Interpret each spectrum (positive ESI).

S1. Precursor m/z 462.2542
{"peak_list": [[84.081, 2], [86.097, 4], [89.060, 90, "C4H9O2+"], [129.102, 3], [133.086, 66], [151.097, 2], [177.112, 20, "C8H17O4+"], [195.123, 5, "C8H19O5+"], [239.149, 4, "C10H23O6+"], [283.175, 100, "C12H27O7+"], [409.113, 2]]}
Call: Ion C18H40NO12+, likely [M+NH4]+ of C18H36O12; structure open. Observed at 161 s.
Possible structures for C18H36O12 [M+NH4]+ (probability): OCCOCCOCCOCCOCCOCCOC1OC(CO)C(O)C(O)C1O (in silico) 20% | not listed 80%

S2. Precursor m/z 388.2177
{"peak_list": [[84.045, 2], [84.081, 3], [86.097, 5], [87.045, 3], [89.060, 87, "C4H9O2+"], [104.108, 2], [129.102, 2], [133.086, 68], [151.097, 5, "C6H15O4+"], [177.112, 13, "C8H17O4+"], [195.123, 7, "C8H19O5+"], [239.149, 100, "C10H23O6+"], [307.081, 3], [307.117, 3], [335.112, 4], [353.086, 3], [353.123, 4], [371.228, 8]]}
Call: Ion C15H34NO10+, likely [M+NH4]+ of C15H30O10; structure open. Observed at 156 s.

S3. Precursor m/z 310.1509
{"peak_list": [[101.060, 4], [164.093, 100, "C7H10N5+"], [310.151, 21, "precursor"]]}
Call: Ion formula C13H20N5O4+; adduct and structure open. Observed at 184 s.

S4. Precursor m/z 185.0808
{"peak_list": [[93.070, 24, "C7H9+"], [95.086, 18, "C7H11+"], [97.065, 31, "C6H9O+"], [107.086, 22, "C8H11+"], [111.044, 16, "C6H7O2+"], [111.081, 17, "C7H11O+"], [121.065, 37, "C8H9O+"], [121.101, 20], [123.081, 51], [125.060, 100, "C7H9O2+"], [127.039, 38, "C6H7O3+"], [139.075, 26, "C8H11O2+"], [139.112, 11], [143.070, 23, "C7H11O3+"], [149.096, 12], [167.070, 23, "C9H11O3+"], [167.107, 17], [185.081, 33, "precursor"]]}
Call: Ion C9H13O4+, likely [M+H]+ of C9H12O4; structure open. Observed at 190 s.

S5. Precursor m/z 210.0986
{"peak_list": [[81.034, 4, "C5H5O+"], [85.029, 7, "C4H5O2+"], [87.045, 4, "C4H7O2+"], [99.045, 8, "C5H7O2+"], [101.060, 5, "C5H9O2+"], [103.040, 1], [111.044, 1], [126.066, 4, "C5H8N3O+"], [129.055, 1], [150.101, 3], [154.061, 3, "C6H8N3O2+"], [164.070, 1], [164.107, 2], [192.101, 4], [192.139, 1], [195.075, 19, "C7H9N5O2+•"], [197.080, 1], [210.098, 100, "precursor"]]}
Call: Ion C8H12N5O2+, likely [M+H]+ of C8H11N5O2; structure open. Observed at 106 s.

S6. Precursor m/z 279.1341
{"peak_list": [[84.081, 13, "C5H10N+"], [86.097, 7, "C5H12N+"], [97.065, 22, "C6H9O+"], [99.045, 11, "C5H7O2+"], [116.071, 7, "C5H10NO2+"], [123.081, 35], [135.081, 7], [136.076, 8, "C8H10NO+"], [139.076, 8, "C8H11O2+"], [141.102, 7, "C7H13N2O+"], [152.071, 12, "C8H10NO2+"], [169.133, 6], [215.139, 19], [219.058, 7], [233.130, 17], [235.144, 6, "C13H19N2O2+"], [261.124, 24, "C14H17N2O3+"], [279.134, 100, "precursor"]]}
Call: Ion C14H19N2O4+, likely [M+H]+ of C14H18N2O4; structure open. Observed at 121 s.

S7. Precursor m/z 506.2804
{"peak_list": [[85.029, 2], [87.045, 3], [89.060, 100, "C4H9O2+"], [133.086, 81], [177.112, 18, "C8H17O4+"], [221.138, 4], [239.149, 5, "C10H23O6+"], [283.175, 5, "C12H27O7+"], [327.201, 77, "C14H31O8+"]]}
Call: Ion C20H44NO13+, likely [M+NH4]+ of C20H40O13; structure open. Likely class: Organooxygen compounds. Observed at 180 s.
Possible structures for C20H40O13 [M+NH4]+ (probability): OCCOCCOCCOCCOCCOCCOCCOC1OC(CO)C(O)C(O)C1O (in silico) 20% | not listed 80%

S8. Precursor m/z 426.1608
{"peak_list": [[84.045, 34, "C4H6NO+"], [85.029, 3], [96.045, 5, "C5H6NO+"], [97.029, 4], [98.061, 5, "C5H8NO+"], [99.045, 2], [126.055, 100, "C6H8NO2+"], [127.039, 4, "C6H7O3+"], [138.055, 31, "C7H8NO2+"], [144.066, 23, "C6H10NO3+"], [168.066, 10, "C8H10NO3+"], [173.045, 2], [186.076, 28, "C8H12NO4+"], [204.087, 40, "C8H14NO5+"]]}
Call: Ion formula C16H28NO12+; adduct and structure open. Likely class: Organooxygen compounds. Observed at 53 s.

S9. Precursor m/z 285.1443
{"peak_list": [[86.097, 2, "C5H12N+"], [89.060, 3, "C4H9O2+"], [95.086, 2, "C7H11+"], [97.065, 2, "C6H9O+"], [119.086, 2, "C9H11+"], [123.080, 3], [133.101, 2], [186.100, 3], [195.114, 3, "C10H15N2O2+"], [197.092, 33, "C9H13N2O3+"], [226.131, 16, "C11H18N2O3+•"], [239.103, 2, "C11H15N2O4+"], [240.154, 3], [241.082, 21, "C10H13N2O5+"], [245.113, 19, "C10H17N2O5+"], [270.121, 16, "C12H18N2O5+•"], [281.186, 3], [285.145, 100, "precursor"]]}
Call: Ion C13H21N2O5+, likely [M+H]+ of C13H20N2O5; structure open. Likely class: Carboxylic acids and derivatives. Observed at 91 s.
Possible structures for C13H20N2O5 [M+H]+ (probability): Palythene, CC=CNC1=C(OC)C(=NCC(=O)O)CC(O)(CO)C1 47% | not listed 53%

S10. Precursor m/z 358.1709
{"peak_list": [[75.045, 47, "C3H7O2+"], [83.050, 18, "C5H7O+"], [85.029, 100, "C4H5O2+"], [87.045, 46, "C4H7O2+"], [91.040, 12, "C3H7O3+"], [97.029, 33, "C5H5O2+"], [99.045, 18, "C5H7O2+"], [101.060, 14, "C5H9O2+"], [111.044, 31, "C6H7O2+"], [115.039, 8, "C5H7O3+"], [127.039, 36, "C6H7O3+"], [129.055, 20, "C6H9O3+"], [141.055, 15, "C7H9O3+"], [145.050, 31, "C6H9O4+"], [159.065, 29, "C7H11O4+"], [163.060, 20, "C6H11O5+"], [177.076, 12, "C7H13O5+"], [255.086, 7, "C12H15O6+"]]}
Call: Ion C13H28NO10+, likely [M+NH4]+ of C13H24O10; structure open. Observed at 55 s.

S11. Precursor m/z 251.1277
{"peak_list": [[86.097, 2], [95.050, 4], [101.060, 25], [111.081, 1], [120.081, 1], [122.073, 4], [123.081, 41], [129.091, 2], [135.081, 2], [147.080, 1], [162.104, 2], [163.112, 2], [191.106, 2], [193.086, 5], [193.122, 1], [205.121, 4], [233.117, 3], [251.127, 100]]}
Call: Unassigned. Observed at 97 s.

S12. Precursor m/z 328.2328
{"peak_list": [[83.050, 3], [84.081, 6], [86.097, 5], [87.045, 7, "C4H7O2+"], [89.060, 88, "C4H9O2+"], [103.039, 8, "C4H7O3+"], [133.086, 69], [151.097, 3], [177.112, 21, "C8H17O4+"], [195.123, 7, "C8H19O5+"], [203.107, 3], [239.149, 6, "C10H23O6+"], [268.129, 5], [283.175, 100, "C12H27O7+"], [286.139, 3], [293.104, 3], [310.133, 8], [311.119, 5]]}
Call: Ion C14H34NO7+, likely [M+NH4]+ of C14H30O7; structure open. Likely class: Organooxygen compounds. Observed at 148 s.

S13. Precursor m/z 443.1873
{"peak_list": [[84.045, 11, "C4H6NO+"], [85.029, 2], [96.045, 6, "C5H6NO+"], [97.029, 5], [98.060, 7, "C5H8NO+"], [108.045, 3], [126.055, 53, "C6H8NO2+"], [127.039, 6, "C6H7O3+"], [138.055, 51, "C7H8NO2+"], [144.066, 45, "C6H10NO3+"], [168.066, 20, "C8H10NO3+"], [173.044, 2], [186.076, 71, "C8H12NO4+"], [204.087, 100, "C8H14NO5+"], [222.097, 17, "C8H16NO6+"], [408.150, 10]]}
Call: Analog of (NAG)(MUR)-None (CC(=O)NC1C(OC2C(CO)OC(O)C(N)C2OC(C)C(=O)O)OC(CO)C(O)C1O); mass difference -12.0000, -C. Formula C16H30N2O12, [M+H]+. The formula is firmer than the structure. Observed at 52 s.

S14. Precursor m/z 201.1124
{"peak_list": [[93.070, 5, "C7H9+"], [95.050, 4], [95.086, 44, "C7H11+"], [97.065, 9, "C6H9O+"], [103.039, 6, "C4H7O3+"], [109.065, 3], [109.101, 6, "C8H13+"], [113.060, 3], [119.086, 16, "C9H11+"], [121.101, 6], [123.081, 100], [137.096, 13], [141.055, 3], [147.081, 6, "C10H11O+"], [155.070, 3], [165.091, 11, "C10H13O2+"], [183.102, 11, "C10H15O3+"], [201.111, 16, "precursor"]]}
Call: Ion formula C10H17O4+; adduct and structure open. Observed at 150 s.

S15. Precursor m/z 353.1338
{"peak_list": [[84.081, 7, "C5H10N+"], [86.097, 8, "C5H12N+"], [96.045, 8, "C5H6NO+"], [120.045, 25, "C7H6NO+"], [123.081, 12], [138.055, 100, "C7H8NO2+"], [198.076, 19, "C9H12NO4+"], [219.113, 11, "C12H15N2O2+"], [264.124, 9, "C14H18NO4+"], [289.118, 9, "C15H17N2O4+"], [292.118, 13, "C15H18NO5+"], [307.128, 13], [309.145, 42, "C15H21N2O5+"], [317.110, 8], [335.124, 39, "C16H19N2O6+"], [335.162, 9], [336.109, 9, "C16H18NO7+"], [353.130, 27]]}
Call: Ion formula C16H21N2O7+; adduct and structure open. Observed at 158 s.

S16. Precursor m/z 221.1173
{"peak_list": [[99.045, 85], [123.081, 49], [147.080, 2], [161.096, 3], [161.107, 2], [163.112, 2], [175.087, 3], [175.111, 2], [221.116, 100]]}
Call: Unknown. Observed at 51 s.

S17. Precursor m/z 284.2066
{"peak_list": [[83.050, 3], [87.044, 3], [89.060, 67, "C4H9O2+"], [99.044, 3], [126.066, 3], [133.086, 56], [151.096, 4, "C6H15O4+"], [154.122, 4, "C9H16NO+"], [162.022, 3], [177.112, 8], [195.123, 4], [226.144, 5], [239.149, 100, "C10H23O6+"], [245.113, 3], [249.148, 3], [266.103, 4], [266.141, 3], [266.175, 5]]}
Call: Ion C12H30NO6+, likely [M+NH4]+ of C12H26O6; structure open. Likely class: Organooxygen compounds. Observed at 96 s.
Possible structures for C12H26O6 [M+NH4]+ (probability): 3,6,9,12,15-Pentaoxaheptadecan-1-ol, CCOCCOCCOCCOCCOCCO 41% | not listed 59%

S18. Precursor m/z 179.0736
{"peak_list": [[75.045, 5, "C3H7O2+"], [87.045, 3, "C4H7O2+"], [89.024, 4, "C3H5O3+"], [99.044, 15, "C5H7O2+"], [117.055, 100, "C5H9O3+"], [179.074, 11, "precursor"]]}
Call: Level 3: C7H14O3S | [M+H]+ | C[S+](C)CCC(O)CC(=O)[O-] or isomer. Observed at 37 s.

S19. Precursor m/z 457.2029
{"peak_list": [[84.045, 13, "C4H6NO+"], [96.045, 6, "C5H6NO+"], [97.029, 4], [98.061, 7, "C5H8NO+"], [99.045, 10, "C5H7O2+"], [126.055, 63, "C6H8NO2+"], [127.039, 33, "C6H7O3+"], [138.055, 62, "C7H8NO2+"], [144.066, 41, "C6H10NO3+"], [155.034, 10, "C7H7O4+"], [159.065, 5, "C7H11O4+"], [168.066, 27, "C8H10NO3+"], [169.050, 4], [186.076, 65, "C8H12NO4+"], [187.060, 31, "C8H11O5+"], [204.087, 100, "C8H14NO5+"], [222.097, 18, "C8H16NO6+"], [422.166, 12, "C17H28NO11+"]]}
Call: Ion C17H33N2O12+, likely [M+NH4]+ of C17H29NO12; structure open. Observed at 124 s.

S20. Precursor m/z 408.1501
{"peak_list": [[84.045, 41, "C4H6NO+"], [85.029, 5, "C4H5O2+"], [96.045, 12, "C5H6NO+"], [97.029, 8, "C5H5O2+"], [98.061, 13, "C5H8NO+"], [99.045, 4, "C5H7O2+"], [108.045, 4, "C6H6NO+"], [109.029, 4], [111.044, 5, "C6H7O2+"], [126.055, 100, "C6H8NO2+"], [127.039, 10, "C6H7O3+"], [138.055, 70, "C7H8NO2+"], [144.066, 56, "C6H10NO3+"], [168.066, 15, "C8H10NO3+"], [173.045, 4, "C7H9O5+"], [186.076, 49, "C8H12NO4+"], [204.087, 27, "C8H14NO5+"], [408.155, 4, "precursor"]]}
Call: Ion formula C16H26NO11+; adduct and structure open. Observed at 54 s.

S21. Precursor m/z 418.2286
{"peak_list": [[85.029, 2], [86.097, 8], [89.060, 57, "C4H9O2+"], [97.029, 3], [133.086, 50], [151.097, 5, "C6H15O4+"], [177.113, 8, "C8H17O4+"], [195.123, 3], [239.149, 100, "C10H23O6+"], [301.107, 3], [337.092, 4], [347.112, 3], [355.101, 2], [365.087, 3], [365.123, 3], [383.097, 3], [400.149, 3], [418.231, 28, "precursor"]]}
Call: Ion C16H36NO11+, likely [M+NH4]+ of C16H32O11; structure open. Likely class: Organooxygen compounds. Observed at 130 s.
Possible structures for C16H32O11 [M+NH4]+ (probability): OCCOCCOCCOCCOCCOC1OC(CO)C(O)C(O)C1O (in silico) 20% | not listed 80%

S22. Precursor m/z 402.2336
{"peak_list": [[75.045, 7, "C3H7O2+"], [84.081, 2], [85.029, 2], [86.097, 4], [87.045, 3], [89.060, 47, "C4H9O2+"], [133.086, 41], [151.097, 4], [177.112, 6, "C8H17O4+"], [195.123, 3], [239.149, 100, "C10H23O6+"], [321.096, 2], [349.128, 2], [367.095, 2], [367.143, 3]]}
Call: Ion C16H36NO10+, likely [M+NH4]+ of C16H32O10; structure open. Observed at 177 s.

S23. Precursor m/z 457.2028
{"peak_list": [[84.045, 14, "C4H6NO+"], [96.045, 4, "C5H6NO+"], [98.060, 8, "C5H8NO+"], [99.045, 8, "C5H7O2+"], [111.044, 5, "C6H7O2+"], [126.055, 63, "C6H8NO2+"], [127.039, 35, "C6H7O3+"], [138.055, 55, "C7H8NO2+"], [141.055, 4], [144.066, 39, "C6H10NO3+"], [155.034, 7, "C7H7O4+"], [159.066, 7, "C7H11O4+"], [168.066, 24, "C8H10NO3+"], [186.076, 66, "C8H12NO4+"], [187.060, 32, "C8H11O5+"], [204.087, 100, "C8H14NO5+"], [222.097, 19, "C8H16NO6+"], [422.164, 12]]}
Call: Ion C17H33N2O12+, likely [M+NH4]+ of C17H29NO12; structure open. Likely class: Organooxygen compounds. Observed at 83 s.

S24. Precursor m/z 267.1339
{"peak_list": [[84.045, 8, "C4H6NO+"], [85.065, 8, "C5H9O+"], [86.097, 6, "C5H12N+"], [113.060, 17, "C6H9O2+"], [119.086, 7, "C9H11+"], [120.081, 74, "C8H10N+"], [123.081, 17], [135.081, 9], [145.086, 12, "C7H13O3+"], [149.096, 10], [166.086, 100, "C9H12NO2+"], [221.130, 23, "C12H17N2O2+"], [231.117, 8], [235.109, 9], [249.124, 40, "C13H17N2O3+"], [249.152, 7], [250.107, 13], [267.133, 79, "precursor"]]}
Call: Ion C13H19N2O4+, likely [M+H]+ of C13H18N2O4; structure open. Likely class: Carboxylic acids and derivatives. Observed at 154 s.

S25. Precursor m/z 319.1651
{"peak_list": [[93.070, 2], [120.081, 2], [133.032, 3], [134.097, 5, "C9H12N+"], [136.112, 2], [137.096, 3], [152.107, 3], [162.091, 6, "C10H12NO+"], [173.079, 27], [180.102, 100, "C10H14NO2+"], [198.128, 3], [199.136, 6], [255.150, 4], [258.149, 29, "C16H20NO2+"], [301.118, 5], [301.154, 25], [319.168, 19, "precursor"]]}
Call: Ion C17H23N2O4+, likely [M+H]+ of C17H22N2O4; structure open. Observed at 127 s.
Possible structures for C17H22N2O4 [M+H]+ (probability): Cc1c(C(=O)O)[nH]c(C(C)(C)c2[nH]c(C(=O)O)c(C)c2C)c1C 15% | not listed 85%

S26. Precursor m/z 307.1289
{"peak_list": [[81.070, 2, "C6H9+"], [85.029, 3, "C4H5O2+"], [86.097, 2, "C5H12N+"], [97.065, 4, "C6H9O+"], [99.045, 2, "C5H7O2+"], [123.081, 12], [125.060, 5, "C7H9O2+"], [167.070, 4, "C9H11O3+"], [185.081, 9, "C9H13O4+"], [219.077, 2, "C11H11N2O3+"], [245.128, 16, "C14H17N2O2+"], [247.108, 4, "C13H15N2O3+"], [261.124, 4, "C14H17N2O3+"], [263.138, 5], [271.108, 4, "C15H15N2O3+"], [289.119, 23, "C15H17N2O4+"], [289.154, 7], [307.129, 100, "precursor"]]}
Call: Ion C15H19N2O5+, likely [M+H]+ of C15H18N2O5; structure open. Observed at 121 s.

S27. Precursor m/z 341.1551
{"peak_list": [[84.045, 26, "C4H6NO+"], [85.029, 5, "C4H5O2+"], [96.045, 5, "C5H6NO+"], [97.029, 4], [98.060, 6, "C5H8NO+"], [114.055, 3], [126.055, 22, "C6H8NO2+"], [127.039, 4, "C6H7O3+"], [144.066, 16, "C6H10NO3+"], [162.076, 100, "C6H12NO4+"], [180.087, 19, "C6H14NO5+"], [218.984, 3], [219.985, 6], [220.981, 10], [221.983, 7], [306.118, 5], [322.936, 8], [323.142, 4]]}
Call: Ion C12H25N2O9+, likely [M+H]+ of C12H24N2O9; structure open. Observed at 32 s.

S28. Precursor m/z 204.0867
{"peak_list": [[84.045, 59, "C4H6NO+"], [85.029, 3], [96.045, 13, "C5H6NO+"], [97.029, 6, "C5H5O2+"], [98.060, 15, "C5H8NO+"], [108.045, 3], [109.029, 3], [109.065, 3], [126.055, 100, "C6H8NO2+"], [127.039, 4, "C6H7O3+"], [138.055, 69, "C7H8NO2+"], [144.066, 40, "C6H10NO3+"], [145.050, 3], [156.066, 3], [168.065, 9, "C8H10NO3+"], [169.086, 3], [186.077, 10, "C8H12NO4+"], [204.086, 8, "precursor"]]}
Call: Ion formula C8H14NO5+; adduct and structure open. Likely class: Organooxygen compounds. Observed at 53 s.

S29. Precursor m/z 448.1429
{"peak_list": [[226.069, 21, "C8H13NNaO5+"], [244.079, 81, "C8H15NNaO6+"], [245.063, 3, "C8H14NaO7+"], [430.128, 2], [448.142, 100, "precursor"]]}
Call: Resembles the [M+Na]+ spectrum of N-Acetylmuramic Acid (CC(=O)NC1C(O)OC(CO)C(O)C1OC(C)C(=O)O, m/z 316.1003); the precursor differs by +C5H8O4. Ion C16H27NNaO12+, neutral C16H27NO12. The scaffold is a hypothesis. Observed at 52 s.

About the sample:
Source given for the study: environmental samples
Mass spectrometer: Q Exactive
This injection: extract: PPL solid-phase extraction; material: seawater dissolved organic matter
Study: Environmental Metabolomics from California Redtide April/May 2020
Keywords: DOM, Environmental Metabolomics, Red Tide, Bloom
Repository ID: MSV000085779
